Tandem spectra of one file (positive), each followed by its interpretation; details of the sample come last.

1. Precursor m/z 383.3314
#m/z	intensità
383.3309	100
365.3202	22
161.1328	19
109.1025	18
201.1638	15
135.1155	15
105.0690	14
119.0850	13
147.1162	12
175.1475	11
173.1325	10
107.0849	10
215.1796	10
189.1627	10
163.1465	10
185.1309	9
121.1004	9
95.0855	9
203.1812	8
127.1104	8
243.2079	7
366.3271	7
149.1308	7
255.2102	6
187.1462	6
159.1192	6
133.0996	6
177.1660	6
Composition C27H43O+; not identified further. Class: Steroids and steroid derivatives. Estimated probability 1.00. RT 6.0 min.
Assigned peaks: 95.0855: C7H11+; 105.0690: C8H9+; 107.0849: C8H11+; 119.0850: C9H11+; 121.1004: C9H13+; 147.1162: C11H15+; 161.1328: C12H17+; 173.1325: C13H17+; 175.1475: C13H19+; 189.1627: C14H21+; 201.1638: C15H21+; 215.1796: C16H23+; 255.2102: C19H27+; 365.3202: C27H41+ loss of H2O; 366.3271: C27H42+•; 383.3309: precursor

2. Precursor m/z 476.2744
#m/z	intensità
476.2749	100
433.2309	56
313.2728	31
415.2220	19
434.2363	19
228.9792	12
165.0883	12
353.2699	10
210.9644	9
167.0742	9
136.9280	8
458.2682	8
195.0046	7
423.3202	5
Level 3: C21H44NO7P | [M+Na]+ | LPE 16:0 or isomer. (lysophosphatidylethanolamine). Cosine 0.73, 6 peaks. RT 6.8 min.
Assigned peaks: 313.2728: C19H37O3+; 415.2220: C19H37NaO6P+ loss of C2H7NO; 433.2309: C19H39NaO7P+ loss of C2H5N; 476.2749: precursor

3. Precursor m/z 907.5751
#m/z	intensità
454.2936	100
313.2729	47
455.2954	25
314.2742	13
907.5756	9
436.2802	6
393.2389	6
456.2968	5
Composition C42H89N2O14P2+; not identified further. Class: Glycerophospholipids. Estimated probability 1.00. RT 6.8 min.
Assigned peaks: 313.2729: C19H37O3+; 436.2802: C21H43NO6P+; 907.5756: precursor

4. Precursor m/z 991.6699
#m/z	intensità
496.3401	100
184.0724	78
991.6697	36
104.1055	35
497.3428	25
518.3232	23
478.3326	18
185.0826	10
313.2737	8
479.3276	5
Composition C48H101N2O14P2+; not identified further. Class: Glycerophospholipids. Estimated probability 0.98. RT 6.9 min.
Assigned peaks: 184.0724: C5H15NO4P+; 313.2737: C19H37O3+; 478.3326: C31H44NO3+; 518.3232: C26H49NO7P+; 991.6697: precursor

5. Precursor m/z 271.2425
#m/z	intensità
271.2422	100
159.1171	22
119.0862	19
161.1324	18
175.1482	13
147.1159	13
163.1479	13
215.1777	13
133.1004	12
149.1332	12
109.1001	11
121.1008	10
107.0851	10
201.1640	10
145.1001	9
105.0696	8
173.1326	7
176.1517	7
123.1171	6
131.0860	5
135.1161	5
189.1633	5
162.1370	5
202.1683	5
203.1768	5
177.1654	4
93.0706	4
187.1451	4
Composition C20H31+; not identified further. Estimated probability 1.00. RT 7.2 min.
Assigned peaks: 93.0706: C7H9+; 105.0696: C8H9+; 107.0851: C8H11+; 109.1001: C8H13+; 119.0862: C9H11+; 121.1008: C9H13+; 123.1171: C9H15+; 131.0860: C10H11+; 133.1004: C10H13+; 135.1161: C10H15+; 145.1001: C11H13+; 147.1159: C11H15+; 149.1332: C11H17+; 159.1171: C12H15+; 161.1324: C12H17+; 163.1479: C12H19+; 173.1326: C13H17+ loss of C7H14; 175.1482: C13H19+ loss of C7H12; 189.1633: C14H21+ loss of C6H10; 201.1640: C15H21+ loss of C5H10; 271.2422: precursor

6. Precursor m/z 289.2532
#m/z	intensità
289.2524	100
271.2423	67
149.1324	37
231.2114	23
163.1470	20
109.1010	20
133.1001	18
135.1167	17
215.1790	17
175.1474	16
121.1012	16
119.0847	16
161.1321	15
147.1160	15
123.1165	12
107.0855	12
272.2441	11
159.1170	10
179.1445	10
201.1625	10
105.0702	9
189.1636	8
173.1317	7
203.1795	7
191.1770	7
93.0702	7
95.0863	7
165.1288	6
Composition C20H33O+; not identified further. Class: Prenol lipids. Estimated probability 1.00. RT 7.2 min.
Assigned peaks: 93.0702: C7H9+; 95.0863: C7H11+; 105.0702: C8H9+; 107.0855: C8H11+; 109.1010: C8H13+; 119.0847: C9H11+; 121.1012: C9H13+; 123.1165: C9H15+; 133.1001: C10H13+; 135.1167: C10H15+; 147.1160: C11H15+; 149.1324: C11H17+; 159.1170: C12H15+; 161.1321: C12H17+; 163.1470: C12H19+; 173.1317: C13H17+; 175.1474: C13H19+; 189.1636: C14H21+; 203.1795: C15H23+ loss of C5H10O; 215.1790: C16H23+ loss of C4H10O; 231.2114: C17H27+ loss of C3H6O; 271.2423: C20H31+ loss of H2O; 289.2524: precursor

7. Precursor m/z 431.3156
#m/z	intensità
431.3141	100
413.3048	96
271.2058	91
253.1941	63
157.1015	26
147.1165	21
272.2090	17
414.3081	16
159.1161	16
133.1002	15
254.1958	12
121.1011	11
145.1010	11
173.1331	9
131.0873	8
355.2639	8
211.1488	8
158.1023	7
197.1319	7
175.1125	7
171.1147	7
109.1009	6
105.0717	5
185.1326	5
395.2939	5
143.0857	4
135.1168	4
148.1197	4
Composition C27H43O4+; not identified further. Class: Steroids and steroid derivatives. Estimated probability 1.00. RT 7.2 min.
Assigned peaks: 109.1009: C8H13+; 121.1011: C9H13+; 133.1002: C10H13+; 135.1168: C10H15+; 143.0857: C11H11+; 145.1010: C11H13+; 147.1165: C11H15+; 157.1015: C12H13+; 159.1161: C12H15+; 173.1331: C13H17+; 175.1125: C12H15O+; 185.1326: C14H17+; 197.1319: C15H17+; 211.1488: C16H19+; 253.1941: C19H25+; 271.2058: C19H27O+; 355.2639: C24H35O2+ loss of C3H8O2; 395.2939: C27H39O2+ loss of 2 H2O; 413.3048: C27H41O3+ loss of H2O; 431.3141: precursor

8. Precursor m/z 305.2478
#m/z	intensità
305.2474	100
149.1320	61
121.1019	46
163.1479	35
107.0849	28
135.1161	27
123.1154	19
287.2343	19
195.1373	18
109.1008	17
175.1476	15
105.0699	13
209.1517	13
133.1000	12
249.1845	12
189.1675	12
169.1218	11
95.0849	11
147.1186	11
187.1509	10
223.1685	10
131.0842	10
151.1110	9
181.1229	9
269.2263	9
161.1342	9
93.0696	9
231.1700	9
Composition C20H33O2+; not identified further. Estimated probability 1.00. RT 7.2 min.
Assigned peaks: 93.0696: C7H9+; 95.0849: C7H11+; 105.0699: C8H9+; 107.0849: C8H11+; 109.1008: C8H13+; 121.1019: C9H13+; 135.1161: C10H15+; 149.1320: C11H17+; 151.1110: C10H15O+; 163.1479: C12H19+; 169.1218: C10H17O2+; 175.1476: C13H19+; 181.1229: C11H17O2+; 195.1373: C12H19O2+; 223.1685: C14H23O2+ loss of C6H10; 249.1845: C16H25O2+ loss of C4H8; 269.2263: C20H29+ loss of 2 H2O; 305.2474: precursor

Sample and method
Species: Homo sapiens
Mass spectrometer: maXis
Study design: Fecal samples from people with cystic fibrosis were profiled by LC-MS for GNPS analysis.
Clinical group: cystic fibrosis
Material: feces
Project: CF Fecal study
Repository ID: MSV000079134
